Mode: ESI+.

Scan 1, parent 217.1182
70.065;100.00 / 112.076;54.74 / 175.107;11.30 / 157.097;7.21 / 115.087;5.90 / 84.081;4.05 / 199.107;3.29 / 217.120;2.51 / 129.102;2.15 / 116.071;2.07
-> [M+H]+, C9H16N2O4, CC(=O)NCCCC(NC(C)=O)C(=O)O, 2,5-Bis(acetylamino)pentanoic acid [level 2]. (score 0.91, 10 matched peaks). Retention 356 s.
Peak assignments: 70.065 C4H8N+ loss of C5H9NO4; 84.081 C5H10N+ loss of C4H7NO4; 112.076 C6H10NO+ loss of C3H7NO3; 115.087 C5H11N2O+ loss of C4H6O3; 116.071 C5H10NO2+ loss of C4H7NO2; 129.102 C6H13N2O+ loss of C3H4O3; 157.097 C7H13N2O2+ loss of C2H4O2; 175.107 C7H15N2O3+ loss of C2H2O; 199.107 C9H15N2O3+ loss of H2O; 217.120 C9H17N2O4+ precursor

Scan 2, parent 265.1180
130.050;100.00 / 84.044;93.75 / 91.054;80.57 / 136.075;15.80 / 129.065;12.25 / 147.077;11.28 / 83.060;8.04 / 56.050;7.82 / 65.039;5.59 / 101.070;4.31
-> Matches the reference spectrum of Phenylacetylglutamine. Formula C13H16N2O4, ion [M+H]+, structure NC(=O)CCC(NC(=O)Cc1ccccc1)C(=O)O. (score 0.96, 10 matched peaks). Retention 358 s.
Peak assignments: 56.050 C3H6N+; 65.039 C5H5+; 83.060 C4H7N2+ loss of C9H10O4; 84.044 C4H6NO+ loss of C9H11NO3; 91.054 C7H7+ benzyl/tropylium; 101.070 C4H9N2O+ loss of C9H8O3; 129.065 C5H9N2O2+ loss of C8H8O2; 130.050 C5H8NO3+ loss of C8H9NO; 136.075 C8H10NO+ loss of C5H7NO3; 147.077 C5H11N2O3+ loss of C8H6O

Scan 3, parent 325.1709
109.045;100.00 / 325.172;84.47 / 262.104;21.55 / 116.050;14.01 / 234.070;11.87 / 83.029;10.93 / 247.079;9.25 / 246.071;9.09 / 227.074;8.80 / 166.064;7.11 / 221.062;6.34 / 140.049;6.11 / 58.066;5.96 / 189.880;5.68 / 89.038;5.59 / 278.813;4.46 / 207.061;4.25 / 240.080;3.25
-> Level 3: C20H21FN2O | [M+H]+ | Citalopram or isomer | CN(C)CCCC1(c2ccc(F)cc2)OCc2cc(C#N)ccc21. Retention 369 s.
Peak assignments: 58.066 C3H8N+; 83.029 C5H4F+; 89.038 C7H5+; 109.045 C7H6F+; 140.049 C10H6N+ loss of C10H16FNO; 166.064 C12H8N+ loss of C8H14FNO; 207.061 C15H8F+ loss of C5H14N2O; 325.172 C20H22FN2O+ precursor

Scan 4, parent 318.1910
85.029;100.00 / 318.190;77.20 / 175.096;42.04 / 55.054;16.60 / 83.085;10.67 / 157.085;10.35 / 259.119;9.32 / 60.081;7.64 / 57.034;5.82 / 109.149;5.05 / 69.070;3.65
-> Lipid: CAR 8:1;O2 (C15H27NO6, [M+H]+). Retention 370 s.
Peak assignments: 55.054 C4H7+; 57.034 C3H5O+; 60.081 C3H10N+; 83.085 C6H11+; 85.029 C4H5O2+; 157.085 C8H13O3+ loss of C7H15NO3; 175.096 C8H15O4+ loss of C7H13NO2; 318.190 C15H28NO6+ precursor

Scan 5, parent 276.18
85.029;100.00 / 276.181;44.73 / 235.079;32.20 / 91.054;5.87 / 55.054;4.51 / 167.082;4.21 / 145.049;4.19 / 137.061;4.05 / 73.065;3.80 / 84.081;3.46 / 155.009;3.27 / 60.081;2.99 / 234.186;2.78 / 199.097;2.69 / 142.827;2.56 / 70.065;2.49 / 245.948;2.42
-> Level 3: CAR 6:0;O | C13H25NO5 | [M+H]+. Retention 371 s.
Peak assignments: 55.054 C4H7+; 85.029 C4H5O2+ loss of C9H21NO3; 91.054 C7H7+ loss of C6H19NO5; 145.049 C6H9O4+ loss of C7H17NO; 276.181 C13H26NO5+ precursor

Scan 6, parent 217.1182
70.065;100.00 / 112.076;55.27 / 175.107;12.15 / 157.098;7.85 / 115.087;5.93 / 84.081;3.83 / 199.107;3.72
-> [M+H]+, C9H16N2O4, CC(=O)NCCCC(NC(C)=O)C(=O)O, 2,5-Bis(acetylamino)pentanoic acid [level 2]. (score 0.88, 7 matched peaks). Retention 373 s.
Peak assignments: 70.065 C4H8N+ loss of C5H9NO4; 84.081 C5H10N+ loss of C4H7NO4; 112.076 C6H10NO+ loss of C3H7NO3; 115.087 C5H11N2O+ loss of C4H6O3; 157.098 C7H13N2O2+ loss of C2H4O2; 175.107 C7H15N2O3+ loss of C2H2O; 199.107 C9H15N2O3+ loss of H2O

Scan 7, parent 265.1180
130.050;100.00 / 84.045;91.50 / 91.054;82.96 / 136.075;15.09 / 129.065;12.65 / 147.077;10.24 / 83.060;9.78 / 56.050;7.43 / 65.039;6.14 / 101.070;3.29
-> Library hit: Phenylacetylglutamine; C13H16N2O4; [M+H]+; NC(=O)CCC(NC(=O)Cc1ccccc1)C(=O)O. Retention 374 s.
Peak assignments: 56.050 C3H6N+; 83.060 C4H7N2+ loss of C9H10O4; 84.045 C4H6NO+ loss of C9H11NO3; 91.054 C7H7+ benzyl/tropylium; 101.070 C4H9N2O+ loss of C9H8O3; 129.065 C5H9N2O2+ loss of C8H8O2; 130.050 C5H8NO3+ loss of C8H9NO; 136.075 C8H10NO+ loss of C5H7NO3; 147.077 C5H11N2O3+ loss of C8H6O

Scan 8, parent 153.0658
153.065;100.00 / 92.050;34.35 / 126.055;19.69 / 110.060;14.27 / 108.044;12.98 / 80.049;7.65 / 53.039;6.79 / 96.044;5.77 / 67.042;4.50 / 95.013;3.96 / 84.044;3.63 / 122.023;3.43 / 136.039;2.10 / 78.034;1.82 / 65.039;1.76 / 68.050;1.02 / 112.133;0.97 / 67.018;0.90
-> [M+H]+ of C7H8N2O2; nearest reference Cn1ccc(=O)c(C(=N)O)c1, or a close isomer. Ambiguous: N1-Methyl-2-pyridone-5-carboxamide (Cn1cc(C(=N)O)ccc1=O) fits too. Compound class: Pyridines and derivatives. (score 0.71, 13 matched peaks). Retention 380 s.
Peak assignments: 53.039 C4H5+ loss of C3H4N2O2; 67.018 C4H3O+ loss of C3H6N2O; 68.050 C4H6N+ loss of C3H3NO2; 78.034 C5H4N+ loss of C2H5NO2; 80.049 C5H6N+ loss of C2H3NO2; 84.044 C4H6NO+ loss of C3H3NO; 92.050 C6H6N+ loss of CH3NO2; 95.013 C5H3O2+ loss of C2H6N2; 108.044 C6H6NO+ loss of CH3NO; 136.039 C7H6NO2+ loss of NH3; 153.065 C7H9N2O2+ precursor

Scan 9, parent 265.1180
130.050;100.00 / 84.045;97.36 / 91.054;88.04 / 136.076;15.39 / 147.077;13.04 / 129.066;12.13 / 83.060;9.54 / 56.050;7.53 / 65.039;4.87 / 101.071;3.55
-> C13H16N2O4, seen as [M+H]+. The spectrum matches Phenylacetylglutamine, NC(=O)CCC(NC(=O)Cc1ccccc1)C(=O)O (MSI level 2). Retention 390 s.
Peak assignments: 56.050 C3H6N+; 83.060 C4H7N2+ loss of C9H10O4; 84.045 C4H6NO+ loss of C9H11NO3; 91.054 C7H7+ benzyl/tropylium; 101.071 C4H9N2O+ loss of C9H8O3; 129.066 C5H9N2O2+ loss of C8H8O2; 130.050 C5H8NO3+ loss of C8H9NO; 136.076 C8H10NO+ loss of C5H7NO3; 147.077 C5H11N2O3+ loss of C8H6O

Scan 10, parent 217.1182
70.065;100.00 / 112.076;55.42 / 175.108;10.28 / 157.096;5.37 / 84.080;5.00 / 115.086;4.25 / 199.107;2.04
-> Level 2: 2,5-Bis(acetylamino)pentanoic acid | C9H16N2O4 | [M+H]+ | C(CCC(NC(C)=O)C(=O)O)NC(C)=O. Retention 390 s.
Peak assignments: 70.065 C4H8N+ loss of C5H9NO4; 84.080 C5H10N+ loss of C4H7NO4; 112.076 C6H10NO+ loss of C3H7NO3; 115.086 C5H11N2O+ loss of C4H6O3; 157.096 C7H13N2O2+ loss of C2H4O2; 175.108 C7H15N2O3+ loss of C2H2O; 199.107 C9H15N2O3+ loss of H2O

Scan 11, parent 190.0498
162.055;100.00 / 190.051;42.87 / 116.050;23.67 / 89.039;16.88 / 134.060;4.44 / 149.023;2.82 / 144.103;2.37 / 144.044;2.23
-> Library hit: Kynurenic acid; C10H7NO3; [M+H]+; O=C(O)c1cc(=O)c2ccccc2[nH]1. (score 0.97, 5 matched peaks). Retention 392 s.
Peak assignments: 89.039 C7H5+ loss of C3H3NO3; 116.050 C8H6N+ loss of C2H2O3; 134.060 C8H8NO+ loss of C2O2; 144.044 C9H6NO+ loss of CH2O2; 162.055 C9H8NO2+ loss of CO; 190.051 C10H8NO3+ precursor

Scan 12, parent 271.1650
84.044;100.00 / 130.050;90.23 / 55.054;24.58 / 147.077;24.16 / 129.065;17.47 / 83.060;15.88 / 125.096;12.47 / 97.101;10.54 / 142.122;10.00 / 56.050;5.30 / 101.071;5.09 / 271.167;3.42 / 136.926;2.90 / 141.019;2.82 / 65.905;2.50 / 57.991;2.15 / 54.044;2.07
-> FA 8:1 amide of glutamine, C13H22N2O4, [M+H]+ (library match). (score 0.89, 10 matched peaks). Retention 403 s.
Peak assignments: 55.054 C4H7+; 56.050 C3H6N+; 83.060 C4H7N2+ loss of C9H16O4; 84.044 C4H6NO+ loss of C9H17NO3; 97.101 C7H13+ loss of C6H10N2O4; 101.071 C4H9N2O+ loss of C9H14O3; 125.096 C8H13O+ loss of C5H10N2O3; 129.065 C5H9N2O2+ loss of C8H14O2; 130.050 C5H8NO3+ loss of C8H15NO; 142.122 C8H16NO+ loss of C5H7NO3; 147.077 C5H11N2O3+ loss of C8H12O; 271.167 C13H23N2O4+ precursor

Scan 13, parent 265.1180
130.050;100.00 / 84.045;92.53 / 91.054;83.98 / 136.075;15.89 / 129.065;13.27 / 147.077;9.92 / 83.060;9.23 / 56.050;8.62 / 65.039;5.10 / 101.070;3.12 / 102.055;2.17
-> [M+H]+ of Phenylacetylglutamine (C13H16N2O4); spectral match. NC(=O)CCC(NC(=O)Cc1ccccc1)C(=O)O. Belongs to Organic acids and derivatives / Carboxylic acids and derivatives. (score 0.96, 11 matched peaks). Retention 406 s.
Peak assignments: 56.050 C3H6N+; 83.060 C4H7N2+ loss of C9H10O4; 84.045 C4H6NO+ loss of C9H11NO3; 91.054 C7H7+ benzyl/tropylium; 101.070 C4H9N2O+ loss of C9H8O3; 102.055 C4H8NO2+ loss of C9H9NO2; 129.065 C5H9N2O2+ loss of C8H8O2; 130.050 C5H8NO3+ loss of C8H9NO; 136.075 C8H10NO+ loss of C5H7NO3; 147.077 C5H11N2O3+ loss of C8H6O

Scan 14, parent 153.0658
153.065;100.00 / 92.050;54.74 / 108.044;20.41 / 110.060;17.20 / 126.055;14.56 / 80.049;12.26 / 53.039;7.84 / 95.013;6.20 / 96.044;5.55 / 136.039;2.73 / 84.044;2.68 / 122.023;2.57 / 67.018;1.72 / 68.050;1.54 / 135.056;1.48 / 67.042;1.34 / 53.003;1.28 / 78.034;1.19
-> [M+H]+ of C7H8N2O2; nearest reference Cn1ccc(=O)c(C(=N)O)c1, or a close isomer. (Organoheterocyclic compounds > Pyridines and derivatives). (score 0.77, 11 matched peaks). Retention 412 s.
Peak assignments: 53.003 C3HO+ loss of C4H8N2O; 53.039 C4H5+ loss of C3H4N2O2; 67.018 C4H3O+ loss of C3H6N2O; 68.050 C4H6N+ loss of C3H3NO2; 78.034 C5H4N+ loss of C2H5NO2; 80.049 C5H6N+ loss of C2H3NO2; 84.044 C4H6NO+ loss of C3H3NO; 92.050 C6H6N+ loss of CH3NO2; 95.013 C5H3O2+ loss of C2H6N2; 108.044 C6H6NO+ loss of CH3NO; 136.039 C7H6NO2+ loss of NH3; 153.065 C7H9N2O2+ precursor

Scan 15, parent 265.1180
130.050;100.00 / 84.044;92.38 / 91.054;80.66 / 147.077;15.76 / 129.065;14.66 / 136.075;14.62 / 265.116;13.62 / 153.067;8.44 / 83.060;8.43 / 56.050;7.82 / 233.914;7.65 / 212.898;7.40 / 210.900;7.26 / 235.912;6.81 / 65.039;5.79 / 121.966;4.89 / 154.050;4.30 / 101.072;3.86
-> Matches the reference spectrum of Phenylacetylglutamine. Formula C13H16N2O4, ion [M+H]+, structure NC(=O)CCC(NC(=O)Cc1ccccc1)C(=O)O. Compound class: Organic acids and derivatives > Carboxylic acids and derivatives. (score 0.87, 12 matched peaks). Retention 422 s.
Peak assignments: 56.050 C3H6N+; 83.060 C4H7N2+ loss of C9H10O4; 84.044 C4H6NO+ loss of C9H11NO3; 91.054 C7H7+ benzyl/tropylium; 101.072 C4H9N2O+ loss of C9H8O3; 129.065 C5H9N2O2+ loss of C8H8O2; 130.050 C5H8NO3+ loss of C8H9NO; 136.075 C8H10NO+ loss of C5H7NO3; 147.077 C5H11N2O3+ loss of C8H6O; 265.116 C13H17N2O4+ precursor

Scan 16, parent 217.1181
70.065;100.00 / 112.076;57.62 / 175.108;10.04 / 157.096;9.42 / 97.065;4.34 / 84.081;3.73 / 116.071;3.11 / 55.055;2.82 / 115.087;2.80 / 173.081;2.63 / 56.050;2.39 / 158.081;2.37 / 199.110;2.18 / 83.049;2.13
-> C9H16N2O4, seen as [M+H]+. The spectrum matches 2,5-Bis(acetylamino)pentanoic acid, CC(=O)NCCCC(NC(C)=O)C(=O)O (MSI level 2). A positional isomer or stereoisomer could give the same spectrum. (Organic acids and derivatives / Carboxylic acids and derivatives). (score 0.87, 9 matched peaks). Retention 422 s.
Peak assignments: 70.065 C4H8N+ loss of C5H9NO4; 84.081 C5H10N+ loss of C4H7NO4; 112.076 C6H10NO+ loss of C3H7NO3; 115.087 C5H11N2O+ loss of C4H6O3; 116.071 C5H10NO2+ loss of C4H7NO2; 157.096 C7H13N2O2+ loss of C2H4O2; 158.081 C7H12NO3+ loss of C2H5NO; 175.108 C7H15N2O3+ loss of C2H2O

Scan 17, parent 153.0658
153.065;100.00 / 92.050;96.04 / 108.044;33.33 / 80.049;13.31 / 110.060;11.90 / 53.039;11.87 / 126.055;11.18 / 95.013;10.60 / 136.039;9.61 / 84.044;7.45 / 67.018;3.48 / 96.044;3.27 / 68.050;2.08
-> Level 2: C7H8N2O2 | [M+H]+ | C(=N)(O)c1cn(C)ccc1=O. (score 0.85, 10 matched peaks). Retention 428 s.
Peak assignments: 53.039 C4H5+ loss of C3H4N2O2; 67.018 C4H3O+ loss of C3H6N2O; 68.050 C4H6N+ loss of C3H3NO2; 80.049 C5H6N+ loss of C2H3NO2; 84.044 C4H6NO+ loss of C3H3NO; 92.050 C6H6N+ loss of CH3NO2; 95.013 C5H3O2+ loss of C2H6N2; 108.044 C6H6NO+ loss of CH3NO; 136.039 C7H6NO2+ loss of NH3; 153.065 C7H9N2O2+ precursor

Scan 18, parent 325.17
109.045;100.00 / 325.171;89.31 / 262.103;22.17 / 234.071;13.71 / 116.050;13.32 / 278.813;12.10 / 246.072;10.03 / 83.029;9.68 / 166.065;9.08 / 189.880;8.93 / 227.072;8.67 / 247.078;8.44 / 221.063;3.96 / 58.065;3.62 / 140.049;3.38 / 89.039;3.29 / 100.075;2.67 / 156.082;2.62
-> [M+H]+ of C20H21FN2O. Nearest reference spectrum Citalopram, CN(C)CCCC1(c2ccc(F)cc2)OCc2cc(C#N)ccc21; the fit is partial, so an isomer is as likely. Belongs to Benzenoids / Benzene and substituted derivatives. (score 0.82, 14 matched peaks). Retention 433 s.
Peak assignments: 58.065 C3H8N+; 83.029 C5H4F+; 109.045 C7H6F+; 140.049 C10H6N+ loss of C10H16FNO; 166.065 C12H8N+ loss of C8H14FNO; 262.103 C18H13FN+ loss of C2H9NO; 325.171 C20H22FN2O+ precursor

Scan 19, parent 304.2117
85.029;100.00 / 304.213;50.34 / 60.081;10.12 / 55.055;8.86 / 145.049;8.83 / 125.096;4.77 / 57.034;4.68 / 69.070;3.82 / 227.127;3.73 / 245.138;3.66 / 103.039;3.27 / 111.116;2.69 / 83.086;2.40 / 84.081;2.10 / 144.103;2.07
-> [M+H]+ of CAR 8:0;O, C15H29NO5 (rule-based lipid annotation). The places of the oxygens and of any double bond are not determined. Retention 434 s.
Peak assignments: 55.055 C4H7+; 57.034 C3H5O+; 60.081 C3H10N+; 85.029 C4H5O2+; 125.096 C8H13O+ loss of C7H17NO4; 145.049 C6H9O4+ loss of C9H21NO; 304.213 C15H30NO5+ precursor

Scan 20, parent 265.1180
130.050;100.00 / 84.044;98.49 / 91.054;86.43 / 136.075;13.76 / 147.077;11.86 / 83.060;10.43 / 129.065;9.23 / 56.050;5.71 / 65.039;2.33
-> [M+H]+, C13H16N2O4, NC(=O)CCC(NC(=O)Cc1ccccc1)C(=O)O, Phenylacetylglutamine [level 2]. Compound class: Carboxylic acids and derivatives. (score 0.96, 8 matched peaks). Retention 437 s.
Peak assignments: 56.050 C3H6N+; 83.060 C4H7N2+ loss of C9H10O4; 84.044 C4H6NO+ loss of C9H11NO3; 91.054 C7H7+ benzyl/tropylium; 129.065 C5H9N2O2+ loss of C8H8O2; 130.050 C5H8NO3+ loss of C8H9NO; 136.075 C8H10NO+ loss of C5H7NO3; 147.077 C5H11N2O3+ loss of C8H6O

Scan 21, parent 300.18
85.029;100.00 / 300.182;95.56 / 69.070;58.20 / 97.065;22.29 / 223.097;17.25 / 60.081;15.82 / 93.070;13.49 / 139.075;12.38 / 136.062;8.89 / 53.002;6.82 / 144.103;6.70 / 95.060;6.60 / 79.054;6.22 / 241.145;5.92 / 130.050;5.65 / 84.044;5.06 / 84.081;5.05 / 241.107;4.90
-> Level 3: CAR 8:2;O | C15H25NO5 | [M+H]+. Retention 438 s.
Peak assignments: 53.002 C3HO+; 60.081 C3H10N+; 69.070 C5H9+; 79.054 C6H7+; 84.044 C4H6NO+; 84.081 C5H10N+; 85.029 C4H5O2+; 93.070 C7H9+; 97.065 C6H9O+; 130.050 C5H8NO3+ loss of C10H18O2; 139.075 C8H11O2+ loss of C7H15NO3; 144.103 C7H14NO2+ loss of C8H12O3; 223.097 C12H15O4+ loss of C3H11NO; 241.107 C12H17O5+ loss of C3H9N; 300.182 C15H26NO5+ precursor

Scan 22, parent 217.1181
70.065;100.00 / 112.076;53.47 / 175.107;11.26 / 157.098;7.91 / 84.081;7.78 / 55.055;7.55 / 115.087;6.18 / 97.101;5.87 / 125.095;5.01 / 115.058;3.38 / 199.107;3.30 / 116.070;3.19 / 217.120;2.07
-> [M+H]+, C9H16N2O4, CC(=O)NCCCC(NC(C)=O)C(=O)O, 2,5-Bis(acetylamino)pentanoic acid [level 2]. (Organic acids and derivatives / Carboxylic acids and derivatives). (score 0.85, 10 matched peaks). Retention 438 s.
Peak assignments: 70.065 C4H8N+ loss of C5H9NO4; 84.081 C5H10N+ loss of C4H7NO4; 112.076 C6H10NO+ loss of C3H7NO3; 115.087 C5H11N2O+ loss of C4H6O3; 116.070 C5H10NO2+ loss of C4H7NO2; 157.098 C7H13N2O2+ loss of C2H4O2; 175.107 C7H15N2O3+ loss of C2H2O; 199.107 C9H15N2O3+ loss of H2O; 217.120 C9H17N2O4+ precursor

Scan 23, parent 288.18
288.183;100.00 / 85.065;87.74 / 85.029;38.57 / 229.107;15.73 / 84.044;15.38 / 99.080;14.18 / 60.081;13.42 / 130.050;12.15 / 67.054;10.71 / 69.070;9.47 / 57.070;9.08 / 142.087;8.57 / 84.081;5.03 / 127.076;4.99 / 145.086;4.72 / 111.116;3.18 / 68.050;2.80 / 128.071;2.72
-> Level 3: CAR 7:1;O | C14H25NO5 | [M+H]+. Retention 449 s.
Peak assignments: 57.070 C4H9+; 60.081 C3H10N+; 67.054 C5H7+; 69.070 C5H9+; 84.044 C4H6NO+; 84.081 C5H10N+; 85.029 C4H5O2+; 85.065 C5H9O+; 99.080 C6H11O+ loss of C8H15NO4; 130.050 C5H8NO3+ loss of C9H18O2; 142.087 C7H12NO2+ loss of C7H14O3; 145.086 C7H13O3+ loss of C7H13NO2; 229.107 C11H17O5+ loss of C3H9N; 288.183 C14H26NO5+ precursor

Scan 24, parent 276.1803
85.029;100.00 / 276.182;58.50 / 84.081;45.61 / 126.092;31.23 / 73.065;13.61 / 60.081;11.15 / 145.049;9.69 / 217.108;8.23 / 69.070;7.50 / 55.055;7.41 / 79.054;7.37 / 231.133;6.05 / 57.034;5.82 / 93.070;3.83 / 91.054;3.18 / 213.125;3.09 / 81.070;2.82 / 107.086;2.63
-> [M+H]+ of CAR 6:0;O, C13H25NO5 (rule-based lipid annotation). Retention 449 s.
Peak assignments: 55.055 C4H7+; 57.034 C3H5O+; 60.081 C3H10N+; 69.070 C5H9+; 73.065 C4H9O+; 79.054 C6H7+ loss of C7H19NO5; 84.081 C5H10N+ loss of C8H16O5; 85.029 C4H5O2+ loss of C9H21NO3; 126.092 C7H12NO+ loss of C6H14O4; 145.049 C6H9O4+ loss of C7H17NO; 217.108 C10H17O5+ loss of C3H9N; 276.182 C13H26NO5+ precursor

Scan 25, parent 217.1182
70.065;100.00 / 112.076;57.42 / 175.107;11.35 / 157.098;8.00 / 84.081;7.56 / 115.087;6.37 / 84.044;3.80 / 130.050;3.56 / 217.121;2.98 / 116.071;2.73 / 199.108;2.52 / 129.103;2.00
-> [M+H]+ of 2,5-Bis(acetylamino)pentanoic acid (C9H16N2O4); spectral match. N(CCCC(NC(C)=O)C(=O)O)C(C)=O. Class: Organic acids and derivatives > Carboxylic acids and derivatives. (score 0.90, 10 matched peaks). Retention 455 s.
Peak assignments: 70.065 C4H8N+ loss of C5H9NO4; 84.081 C5H10N+ loss of C4H7NO4; 112.076 C6H10NO+ loss of C3H7NO3; 115.087 C5H11N2O+ loss of C4H6O3; 116.071 C5H10NO2+ loss of C4H7NO2; 129.103 C6H13N2O+ loss of C3H4O3; 157.098 C7H13N2O2+ loss of C2H4O2; 175.107 C7H15N2O3+ loss of C2H2O; 199.108 C9H15N2O3+ loss of H2O

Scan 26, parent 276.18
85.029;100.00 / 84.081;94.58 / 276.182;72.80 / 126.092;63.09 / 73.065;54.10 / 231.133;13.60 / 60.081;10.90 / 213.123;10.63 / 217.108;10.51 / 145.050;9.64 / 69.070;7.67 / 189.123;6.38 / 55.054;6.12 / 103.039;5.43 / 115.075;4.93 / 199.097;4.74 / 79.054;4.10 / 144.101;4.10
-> Lipid: CAR 6:0;O (C13H25NO5, [M+H]+). Retention 465 s.
Peak assignments: 55.054 C4H7+; 60.081 C3H10N+; 69.070 C5H9+; 73.065 C4H9O+; 79.054 C6H7+ loss of C7H19NO5; 84.081 C5H10N+ loss of C8H16O5; 85.029 C4H5O2+ loss of C9H21NO3; 103.039 C4H7O3+ loss of C9H19NO2; 115.075 C6H11O2+ loss of C7H15NO3; 126.092 C7H12NO+ loss of C6H14O4; 144.101 C7H14NO2+ loss of C6H12O3; 145.050 C6H9O4+ loss of C7H17NO; 199.097 C10H15O4+ loss of C3H11NO; 217.108 C10H17O5+ loss of C3H9N; 276.182 C13H26NO5+ precursor

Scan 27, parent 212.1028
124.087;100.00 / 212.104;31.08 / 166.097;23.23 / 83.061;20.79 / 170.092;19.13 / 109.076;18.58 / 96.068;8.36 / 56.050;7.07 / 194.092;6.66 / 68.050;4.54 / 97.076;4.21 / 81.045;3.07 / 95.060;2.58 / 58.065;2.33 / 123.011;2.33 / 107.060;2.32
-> Formula C9H13N3O3, ion [M+H]+. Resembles N-Acetyl-3-methylhistidine (c1ncc(CC(NC(C)=O)C(=O)O)n1C) but not peak for peak; possibly an isomer. Belongs to Organic acids and derivatives / Carboxylic acids and derivatives. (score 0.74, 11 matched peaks). Retention 470 s.
Peak assignments: 83.061 C4H7N2+ loss of C5H7NO3; 95.060 C5H7N2+ loss of C4H7NO3; 97.076 C5H9N2+ loss of C4H5NO3; 109.076 C6H9N2+ loss of C3H5NO3; 124.087 C6H10N3+ loss of C3H4O3; 166.097 C8H12N3O+ loss of CH2O2; 170.092 C7H12N3O2+ loss of C2H2O; 194.092 C9H12N3O2+ loss of H2O; 212.104 C9H14N3O3+ precursor

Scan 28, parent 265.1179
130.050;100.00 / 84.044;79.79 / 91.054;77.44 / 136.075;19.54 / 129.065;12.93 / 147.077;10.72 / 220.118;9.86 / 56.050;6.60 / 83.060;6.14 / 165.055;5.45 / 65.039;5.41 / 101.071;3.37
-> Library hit: Phenylacetylglutamine; C13H16N2O4; [M+H]+; NC(=O)CCC(NC(=O)Cc1ccccc1)C(=O)O. Class: Organic acids and derivatives / Carboxylic acids and derivatives. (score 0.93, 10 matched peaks). Retention 470 s.
Peak assignments: 56.050 C3H6N+; 83.060 C4H7N2+ loss of C9H10O4; 84.044 C4H6NO+ loss of C9H11NO3; 91.054 C7H7+ benzyl/tropylium; 101.071 C4H9N2O+ loss of C9H8O3; 129.065 C5H9N2O2+ loss of C8H8O2; 130.050 C5H8NO3+ loss of C8H9NO; 136.075 C8H10NO+ loss of C5H7NO3; 147.077 C5H11N2O3+ loss of C8H6O

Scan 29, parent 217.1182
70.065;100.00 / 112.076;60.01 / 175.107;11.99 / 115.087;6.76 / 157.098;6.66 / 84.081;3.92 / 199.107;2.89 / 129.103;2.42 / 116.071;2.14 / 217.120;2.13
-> Neutral formula C9H16N2O4 ([M+H]+); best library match 2,5-Bis(acetylamino)pentanoic acid, SMILES CC(=O)NCCCC(NC(C)=O)C(=O)O. Retention 471 s.
Peak assignments: 70.065 C4H8N+ loss of C5H9NO4; 84.081 C5H10N+ loss of C4H7NO4; 112.076 C6H10NO+ loss of C3H7NO3; 115.087 C5H11N2O+ loss of C4H6O3; 116.071 C5H10NO2+ loss of C4H7NO2; 129.103 C6H13N2O+ loss of C3H4O3; 157.098 C7H13N2O2+ loss of C2H4O2; 175.107 C7H15N2O3+ loss of C2H2O; 217.120 C9H17N2O4+ precursor

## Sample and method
Sample origin: Homo sapiens
MS platform: Q Exactive
Clinical group: resistant hypertension patients
Extract: chloroform/methanol/water (1:3:1)
Material: urine
Smoking: NonSmoker
Method: pHILIC, Q Exactive, positive mode MS/MS
Title: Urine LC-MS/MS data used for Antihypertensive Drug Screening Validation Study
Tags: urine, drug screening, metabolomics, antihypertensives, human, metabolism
